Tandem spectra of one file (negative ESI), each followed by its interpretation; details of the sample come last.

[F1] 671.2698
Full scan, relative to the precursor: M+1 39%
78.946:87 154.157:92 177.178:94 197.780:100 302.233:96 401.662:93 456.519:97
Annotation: No confident match or formula. Retention time: 206 s.

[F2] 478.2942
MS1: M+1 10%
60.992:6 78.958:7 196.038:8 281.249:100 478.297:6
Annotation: Level 3: LPE 18:1 | C23H46NO7P | [M-H]-. Retention time: 210 s.
Peak formulas, by exact mass: 196.038 C5H11NO5P- | 281.249 C18H33O2- | 478.297 precursor

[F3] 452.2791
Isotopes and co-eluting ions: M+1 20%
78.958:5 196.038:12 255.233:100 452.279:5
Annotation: Fragments are those of a lysophosphatidylethanolamine. Mass fits LPE 16:0, C21H44NO7P, as [M-H]-. Retention time: 222 s.
Peak formulas, by exact mass: 196.038 C5H11NO5P- | 255.233 C16H31O2- | 452.279 precursor

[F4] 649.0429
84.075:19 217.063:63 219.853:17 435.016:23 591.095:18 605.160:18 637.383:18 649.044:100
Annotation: No confident match or formula. Retention time: 225 s.

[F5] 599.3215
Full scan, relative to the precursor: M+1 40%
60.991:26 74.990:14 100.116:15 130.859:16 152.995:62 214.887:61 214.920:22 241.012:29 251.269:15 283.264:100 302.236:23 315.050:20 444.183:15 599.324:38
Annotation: lysophosphatidylinositol; LPI 18:0; C27H53O12P; [M-H]-. Retention time: 228 s.
Peak formulas, by exact mass: 152.995 C3H6O5P- | 241.012 C6H10O8P- | 283.264 C18H35O2- | 315.050 C9H16O10P- | 599.324 precursor

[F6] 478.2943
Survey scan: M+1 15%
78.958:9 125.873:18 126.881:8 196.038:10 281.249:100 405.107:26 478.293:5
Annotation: lysophosphatidylethanolamine; LPE 18:1; C23H46NO7P; [M-H]-. Retention time: 232 s.
Peak formulas, by exact mass: 281.249 C18H33O2- | 478.293 precursor

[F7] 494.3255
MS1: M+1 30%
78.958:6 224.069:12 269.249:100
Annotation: Ion C24H49NO7P-, likely [M-H]- of C24H50NO7P; structure open. Class: Glycerophospholipids. Retention time: 244 s.
Peak formulas, by exact mass: 269.249 C17H33O2-

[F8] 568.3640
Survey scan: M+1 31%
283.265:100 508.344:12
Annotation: Lipid LPC 18:0 (C26H54NO7P, [M+HCOO]-); chains and positions are not fixed. Retention time: 266 s.
Peak formulas, by exact mass: 283.265 C18H35O2- | 508.344 C25H51NO7P- loss of C2H4O2

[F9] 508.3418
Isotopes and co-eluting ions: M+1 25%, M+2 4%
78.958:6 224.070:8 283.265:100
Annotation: The ion is C25H51NO7P-. Class: Glycerophospholipids. Retention time: 268 s.
Peak formulas, by exact mass: 224.070 C7H15NO5P- | 283.265 C18H35O2-

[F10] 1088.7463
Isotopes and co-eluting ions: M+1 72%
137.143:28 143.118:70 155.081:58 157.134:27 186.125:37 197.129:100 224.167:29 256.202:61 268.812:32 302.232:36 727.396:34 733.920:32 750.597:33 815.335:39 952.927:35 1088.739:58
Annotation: No confident match or formula. Retention time: 286 s.

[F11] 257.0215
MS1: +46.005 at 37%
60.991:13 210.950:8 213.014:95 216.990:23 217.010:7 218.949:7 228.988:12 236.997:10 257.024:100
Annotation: Unassigned. Retention time: 287 s.

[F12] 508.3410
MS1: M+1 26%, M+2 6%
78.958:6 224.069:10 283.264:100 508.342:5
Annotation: Ion C25H51NO7P-, likely [M-H]- of C25H52NO7P; structure open. Retention time: 291 s.
Peak formulas, by exact mass: 224.069 C7H15NO5P- | 283.264 C18H35O2- | 508.342 precursor
Candidates for C25H52NO7P [M-H]-, with the chance of each: 47% CCCCCCCCCCCCCCCCCC(=O)OCC(O)COP(=O)(O)OCCN(C)C | 53% none of these

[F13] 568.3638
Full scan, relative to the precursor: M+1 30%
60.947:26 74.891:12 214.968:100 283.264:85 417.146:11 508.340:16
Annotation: LPC 18:0, C26H54NO7P, [M+HCOO]-; lysophosphatidylcholine by its class-specific fragments. The spectrum gives chain length, not branching or attachment site. Retention time: 300 s.
Peak formulas, by exact mass: 283.264 C18H35O2-

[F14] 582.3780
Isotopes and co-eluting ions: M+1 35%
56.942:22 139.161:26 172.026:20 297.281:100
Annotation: The ion is C28H57NO9P-. Class: Glycerophospholipids. Retention time: 327 s.
Peak formulas, by exact mass: 172.026 C6H6NO5- | 297.281 C19H37O2-

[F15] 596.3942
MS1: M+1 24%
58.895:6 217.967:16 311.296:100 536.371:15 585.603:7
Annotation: lysophosphatidylcholine; LPC 20:0; C28H58NO7P; [M+HCOO]-. The spectrum gives chain length, not branching or attachment site. Retention time: 368 s.
Peak formulas, by exact mass: 311.296 C20H39O2-

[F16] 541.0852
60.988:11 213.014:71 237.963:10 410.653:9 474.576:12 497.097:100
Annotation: No annotation. Retention time: 369 s.

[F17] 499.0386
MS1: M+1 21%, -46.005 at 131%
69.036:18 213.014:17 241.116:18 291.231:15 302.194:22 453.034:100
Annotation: Unknown. Retention time: 412 s.

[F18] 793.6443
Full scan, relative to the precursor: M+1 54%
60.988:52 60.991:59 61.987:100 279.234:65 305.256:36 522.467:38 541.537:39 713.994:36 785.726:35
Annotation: Unassigned. Retention time: 464 s.

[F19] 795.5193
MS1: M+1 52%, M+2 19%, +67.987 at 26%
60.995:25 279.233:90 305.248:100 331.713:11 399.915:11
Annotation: Ion C44H76O10P-, likely [M-H]- of C44H77O10P; structure open. Retention time: 494 s.
Peak formulas, by exact mass: 279.233 C18H31O2- | 305.248 C20H33O2-

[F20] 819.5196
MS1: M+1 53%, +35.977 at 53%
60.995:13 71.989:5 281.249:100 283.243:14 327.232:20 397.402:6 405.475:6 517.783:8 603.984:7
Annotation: Ion C46H76O10P-, likely [M-H]- of C46H77O10P; structure open. Retention time: 506 s.
Peak formulas, by exact mass: 281.249 C18H33O2- | 283.243 C21H31- | 327.232 C15H36O5P-

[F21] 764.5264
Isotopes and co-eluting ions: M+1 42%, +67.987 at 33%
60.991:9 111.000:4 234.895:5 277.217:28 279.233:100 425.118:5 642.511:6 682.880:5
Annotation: The ion is C43H75NO8P-. Another ion of the same compound would help confirm this. Retention time: 507 s.
Peak formulas, by exact mass: 279.233 C18H31O2-

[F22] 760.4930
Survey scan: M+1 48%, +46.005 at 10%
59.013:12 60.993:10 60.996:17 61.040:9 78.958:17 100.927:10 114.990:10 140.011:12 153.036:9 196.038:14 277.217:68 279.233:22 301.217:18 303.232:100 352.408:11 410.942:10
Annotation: Lipid: PE 18:3_20:4 (C43H72NO8P, [M-H]-). Retention time: 522 s.
Peak formulas, by exact mass: 60.993 CHO3- | 196.038 C5H11NO5P- | 277.217 C18H29O2- | 279.233 C18H31O2- | 301.217 C20H29O2-

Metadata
Species: Mus musculus
MS platform: Thermo Q Exactive HF-X Orbitrap
Study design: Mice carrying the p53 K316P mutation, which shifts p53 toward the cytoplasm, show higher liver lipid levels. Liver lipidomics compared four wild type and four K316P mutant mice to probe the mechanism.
This injection: genotype: wild type; material: liver; strain: C57BL/6J; method: reversed phase C18 lipidomics, positive/negative switching; extract: water/methanol/MTBE liquid-liquid partition
Data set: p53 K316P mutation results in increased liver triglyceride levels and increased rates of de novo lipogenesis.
